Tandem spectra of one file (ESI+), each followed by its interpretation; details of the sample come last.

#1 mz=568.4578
strong (>30%): 221.1173 [C13H17O3+] 249.1849 [C16H25O2+] 267.1957 [C16H27O3+] 277.1799 [C17H25O3+] 295.1901 [C17H27O4+]
medium (5-30%): 147.1168 [C11H15+] 149.0960 161.0962 [C11H13O+] 165.1274 [C11H17O+] 175.1118 [C12H15O+] 193.1224 [C12H17O2+] 231.1746 [C16H23O+] 235.1692 [C15H23O2+] 239.1279 [C13H19O4+]
ID: Likely formula C33H58O6 ([M+NH4]+, ion C33H62NO6+). Confidence 0.99. RT = 12.4 min

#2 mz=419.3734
strong (>30%): 85.1013 [C6H13+] 89.0598 133.0859
medium (5-30%): 83.0856 [C6H11+] 97.1013 [C7H13+] 99.1169 [C7H15+] 107.0701 [C4H11O3+] 117.0910 [C6H13O2+] 151.0966 [C6H15O4+] 177.1124 195.1228 [C8H19O5+]
weak (<5%): 113.1325 [C8H17+]
ID: The ion is C24H51O5+. Likely class: Organooxygen compounds. Confidence 1.00. RT = 11.9 min

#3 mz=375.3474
strong (>30%): 89.0598
medium (5-30%): 85.1013 [C6H13+] 107.0702 [C4H11O3+] 133.0859 151.0965 [C6H15O4+]
weak (<5%): 83.0858 [C6H11+] 97.1013 [C7H13+]
ID: The ion is C22H47O4+. Confidence 1.00. RT = 11.9 min

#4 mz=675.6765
strong (>30%): 338.3419 [C22H44NO+]
medium (5-30%): 81.0701 [C6H9+] 83.0857 [C6H11+] 95.0855 [C7H11+] 97.1012 [C7H13+] 109.1013 [C8H13+] 111.1169 [C8H15+] 114.0914 [C6H12NO+] 121.1011 123.1169 [C9H15+] 135.1168 [C10H15+] 149.1327 [C11H17+] 303.3054 [C22H39+] 321.3155 [C22H41O+]
ID: The ion is C44H87N2O2+. Likely class: Fatty Acyls. Confidence 0.99. RT = 12.5 min

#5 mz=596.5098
strong (>30%): 89.0598 133.0860
medium (5-30%): 85.1013 [C6H13+] 97.1013 [C7H13+] 111.1170 [C8H15+] 177.1123 327.2017 [C14H31O8+] 579.4825 [C32H67O8+ loss of NH3]
weak (<5%): 83.0858 [C6H11+] 117.0909 [C6H13O2+] 341.3419
ID: Likely formula C32H66O8 ([M+NH4]+, ion C32H70NO8+). Likely class: Organooxygen compounds. Confidence 0.96. RT = 12.6 min.
Ranked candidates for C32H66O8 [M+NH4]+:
- CCCCCCCCCCCCCCCCCCOCCOCCOCCOCCOCCOCCOCCO, p=51%
- other, p=49%

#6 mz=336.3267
strong (>30%): 81.0701 [C6H9+] 83.0857 [C6H11+] 95.0856 [C7H11+] 97.1012 [C7H13+] 109.1012 [C8H13+] 121.1012 123.1168 [C9H15+] 301.2889 [C22H37+ loss of H2O + NH3] 319.2997 [C22H39O+ loss of NH3] 336.3265 [precursor]
medium (5-30%): 93.0699 [C7H9+] 107.0855 [C8H11+] 133.1011 135.1169 [C10H15+]
ID: The ion is C22H42NO+. Confidence 0.99. RT = 11.8 min

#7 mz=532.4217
strong (>30%): 125.0962 259.1546 [C13H23O5+] 313.2737 [C19H37O3+] 377.1882 497.3840 [C29H53O6+ loss of H2O + NH3] 532.4194 [precursor]
medium (5-30%): 81.0701 [C6H9+] 83.0858 [C6H11+] 95.0855 [C7H11+] 97.1015 [C7H13+] 203.1272 [C10H19O4+] 265.0626 321.1261 433.2500
ID: Ion formula probably C29H58NO7+. RT = 12.0 min

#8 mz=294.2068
strong (>30%): 175.1119 [C12H15O+ loss of C5H13NO2] 207.1743 [C14H23O+ loss of C3H5NO2] 221.1173 [C13H17O3+ loss of C4H11N] 231.1743 [C16H23O+ loss of CH5NO2] 249.1848 [C16H25O2+ loss of CH3NO] 277.1803 [C17H25O3+ loss of NH3]
medium (5-30%): 133.1011 137.0595 [C8H9O2+ loss of C9H19NO] 149.0962 161.0960 [C11H13O+ loss of C6H15NO2] 193.1226 [C12H17O2+ loss of C5H11NO] 203.1073 210.1489 [C12H20NO2+ loss of C5H8O] 266.2114 [C16H28NO2+ loss of CO]
ID: The ion is C17H28NO3+. Confidence 1.00. RT = 12.3 min

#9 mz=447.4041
strong (>30%): 89.0598 133.0858
medium (5-30%): 83.0858 [C6H11+] 85.1012 [C6H13+] 107.0704 [C4H11O3+] 151.0964 [C6H15O4+] 177.1122 195.1224 [C8H19O5+] 447.4042 [precursor]
weak (<5%): 87.0438 [C4H7O2+] 111.1167 [C8H15+] 432.0917
ID: Likely formula C26H54O5 ([M+H]+, ion C26H55O5+). Confidence 0.92. RT = 12.7 min.
Ranked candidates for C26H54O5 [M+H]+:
- 2-[2-[2-(2-octadecoxyethoxy)ethoxy]ethoxy]ethanol, CCCCCCCCCCCCCCCCCCOCCOCCOCCOCCO, p=49%
- other, p=51%

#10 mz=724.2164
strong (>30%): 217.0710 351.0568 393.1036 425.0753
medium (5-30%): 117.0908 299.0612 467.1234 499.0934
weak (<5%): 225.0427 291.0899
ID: Unknown. RT = 12.6 min

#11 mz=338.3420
strong (>30%): 81.0701 [C6H9+] 83.0857 [C6H11+] 95.0856 [C7H11+] 97.1012 [C7H13+] 303.3046 [C22H39+ loss of H2O + NH3] 321.3152 [C22H41O+ loss of NH3] 338.3419 [precursor]
medium (5-30%): 100.0757 [C5H10NO+] 109.1012 [C8H13+] 111.1168 [C8H15+] 114.0914 [C6H12NO+] 121.1012 135.1168 [C10H15+] 149.1325 [C11H17+ loss of C11H27NO]
ID: The ion is C22H44NO+. Likely class: Fatty Acyls. May be an in-source fragment. Confidence 1.00. RT = 12.5 min

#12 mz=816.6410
strong (>30%): 89.0598 [C4H9O2+] 133.0860
medium (5-30%): 83.0857 [C6H11+] 85.1014 [C6H13+] 87.0442 [C4H7O2+] 97.1014 [C7H13+] 111.1168 [C8H15+] 117.0911 [C6H13O2+] 177.1121 [C8H17O4+] 341.3421 [C22H45O2+] 385.1801
weak (<5%): 386.1815 748.3663
ID: Likely formula C42H86O13 ([M+NH4]+, ion C42H90NO13+). Likely class: Organooxygen compounds. Confidence 0.95. RT = 12.5 min.
Ranked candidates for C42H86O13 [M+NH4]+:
- CCCCCCCCCCCCCCCCCCOCCOCCOCCOCCOCCOCCOCCOCCOCCOCCOCCOCCO, p=30%
- other, p=70%

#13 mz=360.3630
strong (>30%): 91.0543 [C7H7+] 360.3625 [precursor]
medium (5-30%): 268.2998 [C18H38N+ loss of C7H8]
weak (<5%): 119.0854 [C9H11+]
ID: The ion is C25H46N+. Likely class: Benzene and substituted derivatives. Confidence 1.00. RT = 12.3 min

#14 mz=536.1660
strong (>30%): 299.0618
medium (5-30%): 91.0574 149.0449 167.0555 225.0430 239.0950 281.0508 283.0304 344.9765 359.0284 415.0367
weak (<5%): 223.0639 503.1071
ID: No confident match or formula. RT = 12.1 min

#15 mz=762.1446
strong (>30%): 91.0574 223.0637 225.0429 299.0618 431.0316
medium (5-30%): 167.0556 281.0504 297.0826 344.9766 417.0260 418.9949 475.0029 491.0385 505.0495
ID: No confident match or formula. RT = 12.4 min

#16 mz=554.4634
strong (>30%): 89.0598 133.0859
medium (5-30%): 85.1013 [C6H13+] 97.1012 [C7H13+] 177.1122 299.2933 327.2011 [C14H31O8+] 418.9952 537.4361 [C29H61O8+ loss of NH3]
weak (<5%): 83.0858 [C6H11+] 111.1170 [C8H15+] 117.0908 [C6H13O2+]
ID: Likely formula C29H60O8 ([M+NH4]+, ion C29H64NO8+). Likely class: Organooxygen compounds. Confidence 0.97. RT = 11.6 min.
Ranked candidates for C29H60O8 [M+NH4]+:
- CCCCCCCCCCCCCCCOCCOCCOCCOCCOCCOCCOCCO, p=48%
- other, p=52%

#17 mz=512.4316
strong (>30%): 285.2425 [C17H33O3+]
medium (5-30%): 95.0856 [C7H11+] 109.1011 [C8H13+] 210.1853 [C13H24NO+] 256.2641 [C16H34NO+] 283.2636 [C18H35O2+]
weak (<5%): 81.0700 [C6H9+] 228.1954 [C13H26NO2+]
ID: Ion formula probably C30H58NO5+. Likely class: Glycerolipids. Confidence 0.81. RT = 12.2 min

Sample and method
Source given for the study: environmental samples
Mass spectrometer: Q Exactive
Preparation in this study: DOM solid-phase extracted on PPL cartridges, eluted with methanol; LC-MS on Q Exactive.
Extract: PPL solid-phase extraction, methanol
Setting: water depth 10 m
Material: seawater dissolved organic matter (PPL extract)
Title: DOM - Patagonia Fjord
Keywords: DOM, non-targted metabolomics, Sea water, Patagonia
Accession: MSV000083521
